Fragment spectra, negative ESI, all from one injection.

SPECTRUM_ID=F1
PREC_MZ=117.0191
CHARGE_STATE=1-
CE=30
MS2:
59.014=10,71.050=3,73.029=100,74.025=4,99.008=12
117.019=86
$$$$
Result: Ion formula C4H5O4-; adduct and structure open. Retention 110 s.
Fragment ions: 117.019 = C4H5O4- precursor | 99.008 = C4H3O3- | 73.029 = C3H5O2- | 59.014 = C2H3O2-

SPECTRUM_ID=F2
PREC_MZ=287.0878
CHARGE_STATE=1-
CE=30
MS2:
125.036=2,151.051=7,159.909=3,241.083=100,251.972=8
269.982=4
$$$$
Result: Ion formula C11H15N2O7-; adduct and structure open. Likely class: Pyrimidine nucleosides. Retention 112 s.
Fragment ions: 241.083 = C10H13N2O5- | 151.051 = C7H7N2O2-

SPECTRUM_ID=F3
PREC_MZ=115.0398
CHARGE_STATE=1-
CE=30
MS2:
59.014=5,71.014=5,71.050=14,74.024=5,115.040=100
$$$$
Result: C5H7O3-; most likely C5H8O3 as [M-H]-. No structure assigned. Retention 113 s.
Fragment ions: 115.040 = C5H7O3- precursor | 71.050 = C4H7O- | 71.014 = C3H3O2- | 59.014 = C2H3O2-
Chance of each structure for C5H8O3 [M-H]-: 5-oxopentanoate, O=CCCCC(=O)O 34% | not listed 66%

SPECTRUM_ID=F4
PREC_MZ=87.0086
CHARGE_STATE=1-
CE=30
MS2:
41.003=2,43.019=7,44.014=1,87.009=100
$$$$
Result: Ion formula C3H3O3-; adduct and structure open. Retention 113 s.
Fragment ions: 87.009 = C3H3O3- precursor | 43.019 = C2H3O- | 41.003 = C2HO-

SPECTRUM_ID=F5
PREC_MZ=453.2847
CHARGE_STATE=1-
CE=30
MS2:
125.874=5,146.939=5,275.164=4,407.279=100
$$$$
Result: Ion formula C25H41O7-; adduct and structure open. Retention 113 s.
Fragment ions: 407.279 = C24H39O5-

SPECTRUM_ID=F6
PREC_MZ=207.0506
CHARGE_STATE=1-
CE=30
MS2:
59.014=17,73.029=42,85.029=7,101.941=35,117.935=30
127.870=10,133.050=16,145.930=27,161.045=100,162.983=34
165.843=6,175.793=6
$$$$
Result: Ion formula C7H11O7-; adduct and structure open. Retention 113 s.
Fragment ions: 161.045 = C6H9O5- | 133.050 = C5H9O4- | 85.029 = C4H5O2- | 73.029 = C3H5O2- | 59.014 = C2H3O2-

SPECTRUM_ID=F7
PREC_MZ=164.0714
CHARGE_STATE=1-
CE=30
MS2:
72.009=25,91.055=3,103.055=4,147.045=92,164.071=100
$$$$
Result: Ion formula C9H10NO2-; adduct and structure open. Likely class: Carboxylic acids and derivatives. Retention 114 s.
Fragment ions: 164.071 = C9H10NO2- precursor | 147.045 = C9H7O2- | 103.055 = C8H7- | 72.009 = C2H2NO2-

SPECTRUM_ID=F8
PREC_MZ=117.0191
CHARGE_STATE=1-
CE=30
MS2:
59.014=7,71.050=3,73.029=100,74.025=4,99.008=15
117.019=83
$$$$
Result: Ion formula C4H5O4-; adduct and structure open. Retention 114 s.
Fragment ions: 117.019 = C4H5O4- precursor | 99.008 = C4H3O3- | 73.029 = C3H5O2- | 59.014 = C2H3O2-

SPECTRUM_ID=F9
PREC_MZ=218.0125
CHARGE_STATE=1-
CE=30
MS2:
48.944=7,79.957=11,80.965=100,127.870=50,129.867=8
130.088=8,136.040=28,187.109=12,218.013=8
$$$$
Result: Ion formula C7H8NO5S-; adduct and structure open. Retention 116 s.
Fragment ions: 218.013 = C7H8NO5S- precursor | 136.040 = C7H6NO2- | 80.965 = HO3S-

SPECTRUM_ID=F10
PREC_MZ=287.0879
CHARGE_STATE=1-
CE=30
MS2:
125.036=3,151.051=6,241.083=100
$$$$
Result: Ion formula C11H15N2O7-; adduct and structure open. Retention 116 s.
Fragment ions: 241.083 = C10H13N2O5- | 151.051 = C7H7N2O2-

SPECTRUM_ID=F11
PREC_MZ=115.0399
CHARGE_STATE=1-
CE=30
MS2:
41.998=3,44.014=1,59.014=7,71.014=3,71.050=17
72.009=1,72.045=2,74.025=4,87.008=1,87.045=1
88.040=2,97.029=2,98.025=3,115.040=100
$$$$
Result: C5H7O3-; most likely C5H8O3 as [M-H]-. No structure assigned. Retention 117 s.
Fragment ions: 115.040 = C5H7O3- precursor | 97.029 = C5H5O2- | 87.045 = C4H7O2- | 87.008 = C3H3O3- | 71.050 = C4H7O- | 71.014 = C3H3O2- | 59.014 = C2H3O2-
Chance of each structure for C5H8O3 [M-H]-: 5-oxopentanoate, O=CCCCC(=O)O 57% | Levulinic acid, CC(=O)CCC(=O)O 4% | not listed 39%

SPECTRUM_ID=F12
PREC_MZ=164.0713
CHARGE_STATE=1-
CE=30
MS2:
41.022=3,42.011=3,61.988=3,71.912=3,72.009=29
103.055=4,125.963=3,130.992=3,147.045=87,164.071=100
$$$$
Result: Phenylalanine, NC(Cc1ccccc1)C(=O)O; C9H11NO2, [M-H]-. No standard was run. Retention 118 s.
Fragment ions: 164.071 = C9H10NO2- precursor | 147.045 = C9H7O2- | 103.055 = C8H7- | 72.009 = C2H2NO2-
Chance of each structure for C9H11NO2 [M-H]-: Phenylalanine, NC(Cc1ccccc1)C(=O)O 96% | not listed 4%

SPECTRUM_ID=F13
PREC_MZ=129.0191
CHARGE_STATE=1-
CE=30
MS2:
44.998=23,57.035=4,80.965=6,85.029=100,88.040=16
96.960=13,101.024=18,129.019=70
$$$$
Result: Ion formula C5H5O4-; adduct and structure open. May be an in-source fragment. Retention 118 s.
Fragment ions: 129.019 = C5H5O4- precursor | 101.024 = C4H5O3- | 85.029 = C4H5O2- | 57.035 = C3H5O- | 44.998 = CHO2-

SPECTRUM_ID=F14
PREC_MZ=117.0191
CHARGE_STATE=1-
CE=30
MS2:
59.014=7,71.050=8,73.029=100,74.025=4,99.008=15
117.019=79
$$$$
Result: Ion formula C4H5O4-; adduct and structure open. Retention 119 s.
Fragment ions: 117.019 = C4H5O4- precursor | 99.008 = C4H3O3- | 73.029 = C3H5O2- | 59.014 = C2H3O2-

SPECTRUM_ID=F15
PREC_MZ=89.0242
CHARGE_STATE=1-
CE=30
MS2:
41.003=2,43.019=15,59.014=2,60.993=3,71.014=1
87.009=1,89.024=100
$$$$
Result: Ion formula C3H5O3-; adduct and structure open. Retention 120 s.
Fragment ions: 89.024 = C3H5O3- precursor | 71.014 = C3H3O2- | 60.993 = CHO3- | 59.014 = C2H3O2- | 43.019 = C2H3O- | 41.003 = C2HO-

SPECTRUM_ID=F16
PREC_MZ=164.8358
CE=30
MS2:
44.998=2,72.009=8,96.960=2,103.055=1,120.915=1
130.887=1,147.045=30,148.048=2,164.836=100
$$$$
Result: Unassigned. Retention 120 s.

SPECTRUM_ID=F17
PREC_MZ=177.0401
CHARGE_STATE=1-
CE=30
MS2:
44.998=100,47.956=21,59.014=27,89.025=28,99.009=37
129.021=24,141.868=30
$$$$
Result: Ion formula C6H9O6-; adduct and structure open. Retention 120 s.
Fragment ions: 99.009 = C4H3O3- | 89.025 = C3H5O3- | 59.014 = C2H3O2- | 44.998 = CHO2-

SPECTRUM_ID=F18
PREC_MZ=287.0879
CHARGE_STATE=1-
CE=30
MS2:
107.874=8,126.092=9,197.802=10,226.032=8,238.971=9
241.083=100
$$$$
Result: Ion formula C11H15N2O7-; adduct and structure open. Retention 121 s.
Fragment ions: 241.083 = C10H13N2O5- | 126.092 = C7H12NO-

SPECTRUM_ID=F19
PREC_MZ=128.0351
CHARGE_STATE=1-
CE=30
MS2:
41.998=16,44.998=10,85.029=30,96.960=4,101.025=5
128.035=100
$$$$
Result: Ion formula C5H6NO3-; adduct and structure open. Retention 121 s.
Fragment ions: 128.035 = C5H6NO3- precursor | 101.025 = C4H5O3- | 85.029 = C4H5O2- | 44.998 = CHO2- | 41.998 = CNO-

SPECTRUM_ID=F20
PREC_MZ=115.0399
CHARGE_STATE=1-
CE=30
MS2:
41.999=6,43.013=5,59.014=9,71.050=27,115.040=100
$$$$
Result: C5H7O3-; most likely C5H8O3 as [M-H]-. No structure assigned. Retention 121 s.
Fragment ions: 115.040 = C5H7O3- precursor | 71.050 = C4H7O- | 59.014 = C2H3O2-
Chance of each structure for C5H8O3 [M-H]-: 3-Oxopentanoic acid, CCC(=O)CC(=O)O 30% | 5-oxopentanoate, O=CCCCC(=O)O 10% | 4-hydroxypent-2-enoic acid, CC(O)C=CC(=O)O 7% | not listed 53%

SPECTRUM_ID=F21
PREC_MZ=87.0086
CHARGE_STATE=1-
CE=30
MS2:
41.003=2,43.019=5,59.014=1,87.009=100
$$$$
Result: Ion formula C3H3O3-; adduct and structure open. Retention 121 s.
Fragment ions: 87.009 = C3H3O3- precursor | 59.014 = C2H3O2- | 43.019 = C2H3O- | 41.003 = C2HO-

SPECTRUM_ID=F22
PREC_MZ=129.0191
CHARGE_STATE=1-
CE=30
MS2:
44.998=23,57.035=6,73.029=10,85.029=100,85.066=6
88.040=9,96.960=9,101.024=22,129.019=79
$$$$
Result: C5H5O4-; most likely C5H6O4 as [M-H]-. No structure assigned. Retention 122 s.
Fragment ions: 129.019 = C5H5O4- precursor | 101.024 = C4H5O3- | 85.029 = C4H5O2- | 73.029 = C3H5O2- | 57.035 = C3H5O- | 44.998 = CHO2-
Chance of each structure for C5H6O4 [M-H]-: Citraconic acid, CC(=CC(=O)O)C(=O)O 16% | 2-methyl-3,4-dioxobutanoic acid, CC(C(=O)O)C(=O)C=O 7% | O=C1CCC(C(=O)O)O1 4% | 2,5-dioxopentanoic acid, O=CCCC(=O)C(=O)O 4% | not listed 69%

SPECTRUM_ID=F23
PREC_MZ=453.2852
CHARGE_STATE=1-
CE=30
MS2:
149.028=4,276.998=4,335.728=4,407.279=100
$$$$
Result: Ion formula C25H41O7-; adduct and structure open. Likely class: Steroids and steroid derivatives. Retention 123 s.
Fragment ions: 407.279 = C24H39O5-

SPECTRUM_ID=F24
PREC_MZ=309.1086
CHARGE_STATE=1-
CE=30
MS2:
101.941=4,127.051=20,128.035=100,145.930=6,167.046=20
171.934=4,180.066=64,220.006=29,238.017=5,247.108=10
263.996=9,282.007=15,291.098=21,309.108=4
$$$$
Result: Formula C14H18N2O6, ion [M-H]-. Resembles Glutamyltyrosine (NC(CCC(=O)NC(Cc1ccc(O)cc1)C(=O)O)C(=O)O) but not peak for peak; possibly an isomer. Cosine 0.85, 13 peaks. Retention 123 s.
Fragment ions: 309.108 = C14H17N2O6- precursor | 291.098 = C14H15N2O5- | 247.108 = C13H15N2O3- | 180.066 = C9H10NO3- | 167.046 = C7H7N2O3- | 128.035 = C5H6NO3- | 127.051 = C5H7N2O2-

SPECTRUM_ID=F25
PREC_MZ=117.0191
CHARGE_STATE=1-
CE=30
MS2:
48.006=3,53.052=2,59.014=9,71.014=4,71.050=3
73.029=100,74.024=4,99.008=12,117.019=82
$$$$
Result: Ion formula C4H5O4-; adduct and structure open. Retention 123 s.
Fragment ions: 117.019 = C4H5O4- precursor | 99.008 = C4H3O3- | 73.029 = C3H5O2- | 59.014 = C2H3O2-

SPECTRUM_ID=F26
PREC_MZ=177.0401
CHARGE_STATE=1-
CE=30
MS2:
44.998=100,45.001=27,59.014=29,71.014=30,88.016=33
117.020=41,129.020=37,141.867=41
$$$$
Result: Ion formula C6H9O6-; adduct and structure open. Retention 125 s.
Fragment ions: 129.020 = C5H5O4- | 117.020 = C4H5O4- | 71.014 = C3H3O2- | 59.014 = C2H3O2- | 44.998 = CHO2-

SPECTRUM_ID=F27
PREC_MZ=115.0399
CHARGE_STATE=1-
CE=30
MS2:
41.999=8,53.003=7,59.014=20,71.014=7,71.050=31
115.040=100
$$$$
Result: C5H7O3-; most likely C5H8O3 as [M-H]-. No structure assigned. Retention 125 s.
Fragment ions: 115.040 = C5H7O3- precursor | 71.050 = C4H7O- | 71.014 = C3H3O2- | 59.014 = C2H3O2- | 53.003 = C3HO-
Chance of each structure for C5H8O3 [M-H]-: 5-oxopentanoate, O=CCCCC(=O)O 21% | 4-hydroxypent-2-enoic acid, CC(O)C=CC(=O)O 3% | not listed 76%

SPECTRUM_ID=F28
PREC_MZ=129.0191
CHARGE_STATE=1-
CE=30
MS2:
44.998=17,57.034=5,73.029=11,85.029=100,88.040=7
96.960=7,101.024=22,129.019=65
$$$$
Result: C5H5O4-; most likely C5H6O4 as [M-H]-. No structure assigned. Retention 127 s.
Fragment ions: 129.019 = C5H5O4- precursor | 101.024 = C4H5O3- | 85.029 = C4H5O2- | 73.029 = C3H5O2- | 57.034 = C3H5O- | 44.998 = CHO2-
Chance of each structure for C5H6O4 [M-H]-: Citraconic acid, CC(=CC(=O)O)C(=O)O 17% | 2-methyl-3,4-dioxobutanoic acid, CC(C(=O)O)C(=O)C=O 7% | O=C1CCC(C(=O)O)O1 4% | 2,5-dioxopentanoic acid, O=CCCC(=O)C(=O)O 4% | not listed 68%

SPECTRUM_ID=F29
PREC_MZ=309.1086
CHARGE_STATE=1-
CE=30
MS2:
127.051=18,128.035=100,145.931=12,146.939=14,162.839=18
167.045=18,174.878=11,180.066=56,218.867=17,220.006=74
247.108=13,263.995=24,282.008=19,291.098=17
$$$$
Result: Ion formula C14H17N2O6-; adduct and structure open. Likely class: Carboxylic acids and derivatives. Retention 127 s.
Fragment ions: 291.098 = C14H15N2O5- | 247.108 = C13H15N2O3- | 180.066 = C9H10NO3- | 167.045 = C7H7N2O3- | 128.035 = C5H6NO3- | 127.051 = C5H7N2O2-

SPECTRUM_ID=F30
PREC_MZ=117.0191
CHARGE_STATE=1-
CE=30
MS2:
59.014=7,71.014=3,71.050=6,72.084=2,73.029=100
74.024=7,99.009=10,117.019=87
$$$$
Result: Ion formula C4H5O4-; adduct and structure open. Retention 127 s.
Fragment ions: 117.019 = C4H5O4- precursor | 99.009 = C4H3O3- | 73.029 = C3H5O2- | 59.014 = C2H3O2-

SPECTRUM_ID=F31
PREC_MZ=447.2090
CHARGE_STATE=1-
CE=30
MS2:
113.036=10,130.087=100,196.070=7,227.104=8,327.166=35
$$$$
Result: C18H31N4O9-; most likely C18H32N4O9 as [M-H]-. No structure assigned. Retention 128 s.
Fragment ions: 227.104 = C10H15N2O4- | 130.087 = C6H12NO2- | 113.036 = C4H5N2O2-
Chance of each structure for C18H32N4O9 [M-H]-: CC(=O)NC1C(NC(=O)CC(N)C(=O)NC(CC(C)C)C(=O)O)OC(CO)C(O)C1O (in silico) 9% | CCC(C)C(NC(=O)C(N)CC(=O)NC1OC(CO)C(O)C(O)C1NC(C)=O)C(=O)O (in silico) 4% | not listed 87%

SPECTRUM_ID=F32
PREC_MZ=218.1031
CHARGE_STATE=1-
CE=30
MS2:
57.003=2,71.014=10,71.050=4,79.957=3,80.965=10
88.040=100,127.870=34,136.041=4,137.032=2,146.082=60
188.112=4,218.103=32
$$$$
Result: pantothenic acid, CC(C)(CO)C(O)C(=O)NCCC(=O)O; C9H17NO5, [M-H]-. No standard was run. Likely class: Organooxygen compounds. Retention 129 s.
Fragment ions: 218.103 = C9H16NO5- precursor | 146.082 = C6H12NO3- from *NC(=O)C(O)C(C)(C)CO | 136.041 = C7H6NO2- | 88.040 = C3H6NO2- | 71.014 = C3H3O2-
Chance of each structure for C9H17NO5 [M-H]-: pantothenic acid, CC(C)(CO)C(O)C(=O)NCCC(=O)O 94% | not listed 6%

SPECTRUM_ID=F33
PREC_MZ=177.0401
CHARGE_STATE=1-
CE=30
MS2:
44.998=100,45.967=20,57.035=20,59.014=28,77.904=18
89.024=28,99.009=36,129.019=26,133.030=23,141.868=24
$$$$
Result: Ion formula C6H9O6-; adduct and structure open. Retention 130 s.
Fragment ions: 129.019 = C5H5O4- | 99.009 = C4H3O3- | 89.024 = C3H5O3- | 59.014 = C2H3O2- | 57.035 = C3H5O- | 44.998 = CHO2-

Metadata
Organism or sample type: Mus musculus
Mass spectrometer: Thermo Orbitrap Exploris 120
Study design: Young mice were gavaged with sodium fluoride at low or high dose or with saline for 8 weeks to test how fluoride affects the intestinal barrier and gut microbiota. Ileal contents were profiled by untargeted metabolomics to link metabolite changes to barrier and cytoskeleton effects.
Dose: 0 mg/kg
Treatment: saline control (gavage)
Material: ileal contents
Extract: 80% methanol-water
Time: 8 weeks
Strain: C57BL/6J
Project: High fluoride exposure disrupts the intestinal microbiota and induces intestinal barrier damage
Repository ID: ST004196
